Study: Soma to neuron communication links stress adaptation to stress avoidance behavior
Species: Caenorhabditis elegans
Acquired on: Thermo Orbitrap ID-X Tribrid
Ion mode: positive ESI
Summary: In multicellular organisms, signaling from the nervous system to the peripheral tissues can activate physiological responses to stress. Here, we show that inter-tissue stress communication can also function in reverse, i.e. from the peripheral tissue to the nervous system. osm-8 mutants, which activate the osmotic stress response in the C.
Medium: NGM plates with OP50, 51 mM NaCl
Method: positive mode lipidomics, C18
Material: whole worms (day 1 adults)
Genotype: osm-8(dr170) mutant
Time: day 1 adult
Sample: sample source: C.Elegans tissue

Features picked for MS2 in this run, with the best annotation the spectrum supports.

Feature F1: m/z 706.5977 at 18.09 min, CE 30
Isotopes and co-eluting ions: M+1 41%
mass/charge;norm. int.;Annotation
81.070;214;C6H9+
83.085;100;C6H11+
85.065;314;C5H9O+
95.086;209;C7H11+
97.101;89;C7H13+
109.101;215;C8H13+
121.101;175;C9H13+
135.117;112;C10H15+
409.330;801;C25H45O4+
421.331;999;C26H45O4+
477.092;91;
495.265;87;
544.302;86;
587.503;699;C38H67O4+
Assignment: Best ion formula, uncertain: C43H80NO6+.

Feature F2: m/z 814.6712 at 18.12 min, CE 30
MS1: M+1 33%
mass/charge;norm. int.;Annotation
88.112;569;C5H14N+
171.850;360;
175.003;327;
184.074;999;
293.711;330;
315.044;312;
319.729;425;
359.656;367;
718.092;341;
Assignment: Precursor ion composition C47H93NO7P+; no structure assigned.

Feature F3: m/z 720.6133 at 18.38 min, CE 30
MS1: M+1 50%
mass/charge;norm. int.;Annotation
81.070;161;C6H9+
85.065;212;C5H9O+
95.085;153;C7H11+
109.101;91;C8H13+
118.886;62;
123.116;91;C9H15+
135.117;105;C10H15+
421.331;999;C26H45O4+
422.334;69;
423.346;577;C26H47O4+
588.689;66;
601.520;603;C42H67NO+•
Assignment: Composition C44H82NO6+; not identified further. Likely class: Glycerolipids.

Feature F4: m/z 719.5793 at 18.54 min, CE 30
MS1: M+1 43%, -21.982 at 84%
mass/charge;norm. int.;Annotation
81.070;155;C6H9+
83.086;218;C6H11+
95.086;118;C7H11+
97.102;107;C7H13+
109.101;177;C8H13+
121.101;267;C9H13+
135.117;220;C10H15+
177.164;140;C13H21+
191.180;134;C14H23+
209.189;146;C14H25O+
283.227;456;C17H31O3+
337.237;125;C20H33O4+
477.394;498;C30H53O4+
491.409;999;C31H55O4+
Assignment: Likely formula C42H80O7 ([M+Na]+, ion C42H80NaO7+). This ion alone may not settle the call.

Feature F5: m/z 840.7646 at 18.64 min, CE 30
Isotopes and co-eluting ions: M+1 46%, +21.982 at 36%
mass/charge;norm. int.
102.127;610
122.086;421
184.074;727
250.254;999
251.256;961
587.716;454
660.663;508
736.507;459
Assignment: No annotation.

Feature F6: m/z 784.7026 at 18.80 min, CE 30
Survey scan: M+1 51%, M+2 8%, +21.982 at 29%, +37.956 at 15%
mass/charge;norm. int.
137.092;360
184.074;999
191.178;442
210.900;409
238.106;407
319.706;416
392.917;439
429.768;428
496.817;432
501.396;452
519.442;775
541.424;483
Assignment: No confident match or formula.

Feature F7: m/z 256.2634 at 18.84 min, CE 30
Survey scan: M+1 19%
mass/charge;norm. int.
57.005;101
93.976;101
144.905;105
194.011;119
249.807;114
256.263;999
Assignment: Unassigned.

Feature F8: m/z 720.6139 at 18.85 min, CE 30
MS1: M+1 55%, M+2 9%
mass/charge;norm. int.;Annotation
83.085;338;C6H11+
91.123;231;
95.085;248;C7H11+
109.101;309;C8H13+
121.102;338;C9H13+
269.212;326;C19H27N+•
271.923;248;
297.242;999;C18H33O3+
351.253;324;C21H35O4+
463.375;378;
491.410;726;
519.441;591;C33H59O4+
Assignment: triacylglycerol; TG 41:3; C44H78O6; [M+NH4]+. Sum composition; the individual chains are not resolved.

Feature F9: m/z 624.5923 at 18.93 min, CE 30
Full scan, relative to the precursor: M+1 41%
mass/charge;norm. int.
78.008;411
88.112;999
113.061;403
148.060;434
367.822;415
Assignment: Composition C39H78NO4+; not identified further.

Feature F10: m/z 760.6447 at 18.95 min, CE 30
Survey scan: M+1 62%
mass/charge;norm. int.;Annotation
81.070;281;C6H9+
89.060;315;
95.086;194;C7H11+
97.065;135;C6H9O+
109.101;279;C8H13+
133.086;188;
135.117;241;C10H15+
216.994;169;
491.410;379;
517.424;999;C33H57O4+
Assignment: [M+NH4]+ of TG 44:4, C47H82O6 (rule-based lipid annotation).

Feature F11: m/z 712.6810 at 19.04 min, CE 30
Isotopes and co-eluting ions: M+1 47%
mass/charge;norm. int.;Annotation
135.118;35;
238.254;102;
250.252;337;C17H32N+
251.238;122;
268.264;723;C17H34NO+
269.267;58;
286.274;280;C17H36NO2+
296.294;68;C19H38NO+
304.284;55;C17H38NO3+
631.112;39;
658.651;67;
676.659;249;C44H86NO3+ loss of 2 H2O
694.672;999;C44H88NO4+ loss of H2O
695.676;123;
Assignment: Likely formula C44H89NO5 ([M+H]+, ion C44H90NO5+).

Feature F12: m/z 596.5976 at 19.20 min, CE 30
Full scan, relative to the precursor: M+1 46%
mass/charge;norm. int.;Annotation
88.112;58;
108.967;54;
227.820;63;
283.263;110;C18H35O2+
311.295;225;C20H39O2+
312.326;309;C20H42NO+
340.357;105;C22H46NO+
596.597;999;C38H78NO3+ precursor
Assignment: Composition C38H78NO3+; not identified further. Likely class: Fatty Acyls.

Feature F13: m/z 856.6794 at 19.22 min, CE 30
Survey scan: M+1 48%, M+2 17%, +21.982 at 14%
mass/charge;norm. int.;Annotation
95.086;104;C7H11+
109.101;60;C8H13+
145.970;56;
184.074;65;
715.660;999;C47H87O4+
716.665;125;
Assignment: Composition C49H95NO8P+; not identified further. Likely class: Glycerophospholipids.

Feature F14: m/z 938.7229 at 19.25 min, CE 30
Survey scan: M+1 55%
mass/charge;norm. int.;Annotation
105.069;838;C8H9+
107.086;588;C8H11+
117.070;547;C9H9+
119.086;869;C9H11+
121.101;777;C9H13+
131.085;985;C10H11+
133.102;558;C10H13+
145.101;564;C11H13+
183.793;411;
201.164;999;C15H21+
335.261;564;C24H33N+•
343.010;491;
619.477;933;
Assignment: Composition C61H96NO6+; not identified further.

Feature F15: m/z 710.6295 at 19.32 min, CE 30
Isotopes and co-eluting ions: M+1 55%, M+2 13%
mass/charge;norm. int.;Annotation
81.070;177;C6H9+
85.065;172;C5H9O+
95.086;195;C7H11+
109.102;177;C8H13+
147.094;149;
411.346;999;C25H47O4+
423.349;934;
591.535;875;C38H71O4+
Assignment: Likely formula C43H80O6 ([M+NH4]+, ion C43H84NO6+).

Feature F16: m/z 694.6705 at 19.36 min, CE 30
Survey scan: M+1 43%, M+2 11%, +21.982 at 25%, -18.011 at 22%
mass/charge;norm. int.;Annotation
88.112;21;
95.086;31;
97.101;22;
238.253;250;C16H32N+
250.253;999;C17H32N+
251.257;52;
268.263;148;C17H34NO+
426.427;21;
646.653;50;
658.651;138;
676.665;46;
Assignment: Likely formula C44H87NO4 ([M+H]+, ion C44H88NO4+).

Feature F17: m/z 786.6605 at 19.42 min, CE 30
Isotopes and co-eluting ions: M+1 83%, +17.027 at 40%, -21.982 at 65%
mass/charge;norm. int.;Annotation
83.085;223;C6H11+
95.085;264;C7H11+
97.101;232;C7H13+
107.085;344;C8H11+
109.101;205;C8H13+
121.101;439;C9H13+
123.117;268;C9H15+
135.117;411;C10H15+
184.073;306;
297.243;320;
483.262;194;
519.439;519;C33H59O4+
529.426;999;C34H57O4+
557.457;613;C36H61O4+
Assignment: triacylglycerol; TG 46:5; C49H84O6; [M+NH4]+. Only the total of carbons and double bonds is known.

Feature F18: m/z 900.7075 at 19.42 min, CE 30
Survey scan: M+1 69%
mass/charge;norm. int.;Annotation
95.086;347;C7H11+
105.070;275;C8H9+
107.086;349;C8H11+
109.101;319;C8H13+
117.070;480;C9H9+
119.086;311;C9H11+
121.101;425;C9H13+
131.085;578;C10H11+
133.101;324;C10H13+
145.102;424;C11H13+
159.116;380;C12H15+
201.162;552;
297.244;747;C21H31N+•
581.459;999;C41H59NO+•
Assignment: Composition C58H94NO6+; not identified further. Likely class: Glycerolipids.

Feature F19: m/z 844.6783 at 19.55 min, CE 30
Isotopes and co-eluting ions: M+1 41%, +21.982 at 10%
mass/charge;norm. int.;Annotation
108.844;84;
109.101;113;C8H13+
184.073;107;C5H15NO4P+
258.715;79;
703.661;999;
814.321;86;
Assignment: Composition C48H95NO8P+; not identified further. Likely class: Glycerophospholipids.

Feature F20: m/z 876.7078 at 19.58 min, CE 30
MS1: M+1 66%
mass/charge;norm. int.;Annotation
93.070;390;C7H9+
95.085;529;C7H11+
105.070;436;C8H9+
109.101;395;C8H13+
119.085;558;C9H11+
121.101;786;C9H13+
131.086;447;C10H11+
133.101;494;C10H13+
145.101;430;C11H13+
159.117;554;C12H15+
161.132;443;C12H17+
201.164;745;C15H21+
299.257;458;
557.459;999;C39H59NO+•
Assignment: Composition C56H94NO6+; not identified further.

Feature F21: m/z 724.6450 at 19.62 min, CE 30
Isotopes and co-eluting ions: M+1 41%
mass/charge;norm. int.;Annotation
81.070;322;C6H9+
83.085;329;C6H11+
95.085;321;C7H11+
102.970;165;
109.101;288;C8H13+
123.117;568;C9H15+
439.381;791;
465.393;820;C29H53O4+
479.410;205;C30H55O4+
481.427;401;
498.395;167;
549.487;999;C35H65O4+
639.320;173;
Assignment: Likely formula C44H82O6 ([M+NH4]+, ion C44H86NO6+).

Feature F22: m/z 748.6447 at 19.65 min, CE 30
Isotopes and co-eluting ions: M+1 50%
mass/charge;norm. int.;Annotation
83.085;56;C6H11+
88.112;999;
89.116;37;
95.085;106;C7H11+
97.101;39;
109.101;86;C8H13+
121.102;65;C9H13+
123.117;37;
135.117;44;C10H15+
451.380;86;
479.408;124;C30H55O4+
491.408;142;C31H55O4+
507.440;374;C32H59O4+
519.441;114;C33H59O4+
Assignment: Composition C46H86NO6+; not identified further. Likely class: Glycerolipids.

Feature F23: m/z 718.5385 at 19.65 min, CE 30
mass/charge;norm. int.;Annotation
151.116;100;
282.279;999;C18H36NO+
339.289;462;C21H39O3+
488.994;97;
586.640;93;
Assignment: Composition C39H77NO8P+; not identified further.

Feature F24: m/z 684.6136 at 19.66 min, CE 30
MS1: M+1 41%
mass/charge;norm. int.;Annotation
88.112;113;
95.085;92;C7H11+
302.251;94;
383.316;999;C23H43O4+
409.932;101;
607.567;202;
616.164;101;
616.966;102;
Assignment: Likely formula C41H78O6 ([M+NH4]+, ion C41H82NO6+).

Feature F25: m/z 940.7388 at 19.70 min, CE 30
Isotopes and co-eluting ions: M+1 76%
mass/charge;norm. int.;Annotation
105.070;558;C8H9+
107.085;595;C8H11+
117.070;952;C9H9+
119.086;961;C9H11+
121.101;616;C9H13+
131.085;999;C10H11+
133.101;851;C10H13+
145.101;722;C11H13+
159.117;684;C12H15+
173.132;539;C13H17+
201.163;897;C15H21+
337.274;713;
621.488;698;C41H65O4+
622.489;938;
Assignment: Likely formula C61H94O6 ([M+NH4]+, ion C61H98NO6+).

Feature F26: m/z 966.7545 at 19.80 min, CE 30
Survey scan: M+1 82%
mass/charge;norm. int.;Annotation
105.070;370;C8H9+
109.101;433;C8H13+
117.070;830;C9H9+
119.086;737;C9H11+
121.102;758;C9H13+
129.070;365;C10H9+
131.086;999;C10H11+
135.117;407;C10H15+
145.102;671;C11H13+
159.117;380;C12H15+
201.164;546;C15H21+
363.286;412;
647.506;391;C46H65NO+•
648.505;615;
Assignment: Composition C63H100NO6+; not identified further.

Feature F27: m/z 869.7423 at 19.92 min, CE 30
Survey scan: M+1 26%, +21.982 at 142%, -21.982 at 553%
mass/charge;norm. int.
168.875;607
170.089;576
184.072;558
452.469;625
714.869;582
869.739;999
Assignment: Unassigned.

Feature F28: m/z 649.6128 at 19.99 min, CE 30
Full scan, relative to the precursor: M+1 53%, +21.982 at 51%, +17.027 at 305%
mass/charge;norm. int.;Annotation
69.070;296;C5H9+
71.085;254;C5H11+
81.070;166;C6H9+
83.085;475;C6H11+
85.101;323;C6H13+
97.101;999;C7H13+
111.117;520;C8H15+
125.133;315;C9H17+
135.117;138;C10H15+
149.131;109;
219.210;170;C16H27+
237.221;124;C16H29O+
535.668;122;
619.703;116;
Assignment: Best ion formula, uncertain: C42H81O4+.

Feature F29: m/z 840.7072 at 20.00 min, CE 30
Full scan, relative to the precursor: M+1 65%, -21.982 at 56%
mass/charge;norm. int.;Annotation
91.054;342;C7H7+
93.070;359;C7H9+
95.085;852;C7H11+
107.086;301;C8H11+
109.101;559;C8H13+
119.086;430;C9H11+
121.101;593;C9H13+
133.101;352;C10H13+
135.117;435;C10H15+
161.133;320;C12H17+
519.443;341;C36H57NO+•
521.458;999;C36H59NO+•
575.506;375;C40H65NO+•
583.468;788;
Assignment: Composition C53H94NO6+; not identified further. Likely class: Glycerolipids.

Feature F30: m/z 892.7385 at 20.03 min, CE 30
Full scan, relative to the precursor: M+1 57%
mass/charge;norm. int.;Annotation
95.085;702;C7H11+
105.070;306;C8H9+
107.086;441;C8H11+
109.101;365;C8H13+
119.086;407;C9H11+
121.101;567;C9H13+
131.085;296;C10H11+
133.101;409;C10H13+
135.117;540;C10H15+
161.132;496;C12H17+
163.148;308;C12H19+
595.472;363;C39H63O4+
597.489;681;
599.504;999;C42H65NO+•
Assignment: Composition C57H98NO6+; not identified further.

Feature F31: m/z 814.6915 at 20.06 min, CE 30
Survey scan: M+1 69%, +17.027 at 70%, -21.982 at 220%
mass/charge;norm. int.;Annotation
93.070;131;C7H9+
95.085;347;C7H11+
97.101;132;C7H13+
109.101;263;C8H13+
121.101;288;C9H13+
123.117;192;C9H15+
135.117;204;C10H15+
149.132;138;C11H17+
237.222;133;C16H29O+
517.427;147;
519.441;567;C33H59O4+
545.456;999;C35H61O4+
547.474;345;
573.487;932;C37H65O4+
Assignment: Best ion formula, uncertain: C51H92NO6+.

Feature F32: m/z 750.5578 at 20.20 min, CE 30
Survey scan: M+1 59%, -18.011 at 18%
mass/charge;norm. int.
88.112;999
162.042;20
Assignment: Unknown.

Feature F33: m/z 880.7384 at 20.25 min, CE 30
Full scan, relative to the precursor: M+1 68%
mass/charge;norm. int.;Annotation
93.070;465;C7H9+
95.085;808;C7H11+
107.085;350;C8H11+
109.101;546;C8H13+
121.101;498;C9H13+
131.085;325;C10H11+
133.101;368;C10H13+
135.117;450;C10H15+
161.132;426;C12H17+
561.488;999;C36H65O4+
583.472;383;C38H63O4+
585.487;354;C38H65O4+
587.504;639;C41H65NO+•
595.472;426;C39H63O4+
Assignment: Composition C56H98NO6+; not identified further.
